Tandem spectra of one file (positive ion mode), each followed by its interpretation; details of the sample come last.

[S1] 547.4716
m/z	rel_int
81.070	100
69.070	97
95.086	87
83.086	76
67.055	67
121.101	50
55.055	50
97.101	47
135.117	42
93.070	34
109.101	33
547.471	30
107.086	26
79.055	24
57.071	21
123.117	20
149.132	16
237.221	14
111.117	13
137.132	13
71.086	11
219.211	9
Ion C35H63O4+, likely [M+H-H2O]+ of C35H64O5; structure open. Class: Glycerolipids. Elutes at 748 s.

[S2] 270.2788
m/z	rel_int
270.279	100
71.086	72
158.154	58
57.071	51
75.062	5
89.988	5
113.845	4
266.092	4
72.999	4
Ion C17H36NO+, likely [M+H]+ of C17H35NO; structure open. Elutes at 758 s.
Chance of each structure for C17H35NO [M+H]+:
  N,N-bis(2-ethylhexyl)formamide, CCCCC(CC)CN(C=O)CC(CC)CCCC (28%)
  N,N-dioctylformamide, CCCCCCCCN(C=O)CCCCCCCC (6%)
  N-octylnonanamide, CCCCCCCCNC(=O)CCCCCCCC (4%)
  other (62%)

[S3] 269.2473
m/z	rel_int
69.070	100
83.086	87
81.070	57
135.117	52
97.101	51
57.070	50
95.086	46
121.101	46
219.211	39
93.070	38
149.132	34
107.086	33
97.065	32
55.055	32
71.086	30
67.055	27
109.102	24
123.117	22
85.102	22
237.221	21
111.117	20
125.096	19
The ion is C17H33O2+. Class: Fatty Acyls. Elutes at 795 s.
Chance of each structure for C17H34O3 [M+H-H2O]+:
  methyl 7-hydroxyhexadecanoate, CCCCCCCCCC(O)CCCCCC(=O)OC (7%)
  methyl 10-hydroxyhexadecanoate, CCCCCCC(O)CCCCCCCCC(=O)OC (7%)
  methyl 8-hydroxyhexadecanoate, CCCCCCCCC(O)CCCCCCC(=O)OC (6%)
  methyl 6-hydroxyhexadecanoate, CCCCCCCCCCC(O)CCCCC(=O)OC (5%)
  methyl 9-hydroxyhexadecanoate, CCCCCCCC(O)CCCCCCCC(=O)OC (3%)
  other (72%)

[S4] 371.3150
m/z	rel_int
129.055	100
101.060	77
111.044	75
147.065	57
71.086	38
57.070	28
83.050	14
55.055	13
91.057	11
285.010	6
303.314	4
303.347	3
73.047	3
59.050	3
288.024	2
[M+H]+, C22H42O4, CCCCC(CC)COC(=O)CCCCC(=O)OCC(CC)CCCC, Di(2-ethylhexyl) adipate [level 2]. Belongs to Lipids and lipid-like molecules / Fatty Acyls. Elutes at 812 s.

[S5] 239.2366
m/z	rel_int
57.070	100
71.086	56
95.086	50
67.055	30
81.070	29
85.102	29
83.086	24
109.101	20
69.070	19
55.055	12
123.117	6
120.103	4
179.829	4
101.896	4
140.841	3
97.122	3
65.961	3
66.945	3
The ion is C16H31O+. Class: Fatty Acyls. Elutes at 823 s.

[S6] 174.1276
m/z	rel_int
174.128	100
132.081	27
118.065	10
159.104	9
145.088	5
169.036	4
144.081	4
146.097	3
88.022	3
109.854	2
Best structure, with high confidence: 2,2,4-Trimethyl-1,2-dihydroquinoline, CC1=CC(C)(C)Nc2ccccc21 (C12H15N, [M+H]+). Class: Quinolines and derivatives. Elutes at 826 s.
Chance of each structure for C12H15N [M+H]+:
  2,2,4-Trimethyl-1,2-dihydroquinoline, CC1=CC(C)(C)Nc2ccccc21 (91%)
  other (9%)

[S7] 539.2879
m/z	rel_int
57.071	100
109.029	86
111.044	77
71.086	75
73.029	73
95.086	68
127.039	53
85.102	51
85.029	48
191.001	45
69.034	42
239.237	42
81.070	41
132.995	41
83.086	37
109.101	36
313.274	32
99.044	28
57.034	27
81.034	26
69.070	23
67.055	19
The ion is C25H47O10S+. This ion alone may not settle the call. Elutes at 831 s.

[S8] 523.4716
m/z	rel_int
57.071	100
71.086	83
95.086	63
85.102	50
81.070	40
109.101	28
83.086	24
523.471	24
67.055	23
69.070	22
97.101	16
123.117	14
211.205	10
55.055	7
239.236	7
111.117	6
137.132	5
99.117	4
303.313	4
Ion C33H63O4+, likely [M+H-H2O]+ of C33H64O5; structure open. Class: Glycerolipids. Elutes at 860 s.

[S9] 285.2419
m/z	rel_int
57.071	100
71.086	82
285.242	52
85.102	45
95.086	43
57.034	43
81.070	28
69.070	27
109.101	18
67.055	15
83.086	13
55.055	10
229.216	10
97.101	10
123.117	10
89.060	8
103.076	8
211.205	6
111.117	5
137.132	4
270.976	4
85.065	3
The ion is C17H33O3+. Class: Glycerolipids. Elutes at 863 s.

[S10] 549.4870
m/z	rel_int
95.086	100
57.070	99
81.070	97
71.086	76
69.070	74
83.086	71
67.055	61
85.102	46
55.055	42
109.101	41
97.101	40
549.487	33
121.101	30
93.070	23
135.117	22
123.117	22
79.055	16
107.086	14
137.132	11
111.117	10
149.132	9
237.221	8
Ion C35H65O4+, likely [M+H-H2O]+ of C35H66O5; structure open. Class: Glycerolipids. Elutes at 865 s.

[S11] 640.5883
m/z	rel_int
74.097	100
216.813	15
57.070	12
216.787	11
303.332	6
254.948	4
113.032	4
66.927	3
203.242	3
The ion is C39H78NO5+. Elutes at 867 s.

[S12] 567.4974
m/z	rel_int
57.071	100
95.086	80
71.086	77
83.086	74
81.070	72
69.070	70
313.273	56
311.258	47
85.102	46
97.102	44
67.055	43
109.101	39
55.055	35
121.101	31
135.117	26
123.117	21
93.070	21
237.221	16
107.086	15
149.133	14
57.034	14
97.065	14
Ion C35H67O5+, likely [M+H]+ of C35H66O5; structure open. Class: Glycerolipids. Elutes at 868 s.

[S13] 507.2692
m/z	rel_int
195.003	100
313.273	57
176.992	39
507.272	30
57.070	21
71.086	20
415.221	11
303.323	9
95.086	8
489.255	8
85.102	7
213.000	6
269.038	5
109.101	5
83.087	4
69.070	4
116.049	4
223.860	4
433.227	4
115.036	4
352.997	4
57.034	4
[M+Na]+ of LPG 16:0, C22H45O9P. Elutes at 918 s.

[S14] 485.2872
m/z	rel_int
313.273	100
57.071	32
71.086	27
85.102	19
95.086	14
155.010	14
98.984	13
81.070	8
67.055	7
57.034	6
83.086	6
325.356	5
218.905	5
[M+H]+ of LPG 16:0, C22H45O9P. Elutes at 919 s.

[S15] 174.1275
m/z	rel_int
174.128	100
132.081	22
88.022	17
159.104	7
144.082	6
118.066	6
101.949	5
Ion C12H16N+, likely [M+H]+ of C12H15N; structure open. Elutes at 998 s.
Chance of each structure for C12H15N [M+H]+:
  2,2,4-Trimethyl-1,2-dihydroquinoline, CC1=CC(C)(C)Nc2ccccc21 (46%)
  other (54%)

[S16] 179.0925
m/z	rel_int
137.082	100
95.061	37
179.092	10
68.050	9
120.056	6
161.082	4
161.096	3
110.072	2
The ion is C8H11N4O+. Elutes at 1033 s.

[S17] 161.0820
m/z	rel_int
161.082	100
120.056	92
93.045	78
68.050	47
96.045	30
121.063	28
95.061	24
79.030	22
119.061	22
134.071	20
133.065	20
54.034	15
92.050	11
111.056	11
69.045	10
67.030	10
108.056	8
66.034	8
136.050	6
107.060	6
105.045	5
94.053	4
The ion is C8H9N4+. Elutes at 1041 s.

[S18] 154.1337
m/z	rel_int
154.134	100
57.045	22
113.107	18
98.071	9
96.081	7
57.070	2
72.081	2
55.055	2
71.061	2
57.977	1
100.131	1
The ion is C8H16N3+. Elutes at 1051 s.

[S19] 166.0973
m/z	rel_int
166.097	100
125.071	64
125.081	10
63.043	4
The ion is C8H12N3O+. Elutes at 1078 s.

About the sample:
Organism: Synechococcus elongatus
Instrument: Q Exactive HF
Preparation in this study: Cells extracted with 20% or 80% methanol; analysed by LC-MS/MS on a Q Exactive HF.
Sample: genotype: cutA knockout; extract: 20% methanol; strain: PCC 7942
Data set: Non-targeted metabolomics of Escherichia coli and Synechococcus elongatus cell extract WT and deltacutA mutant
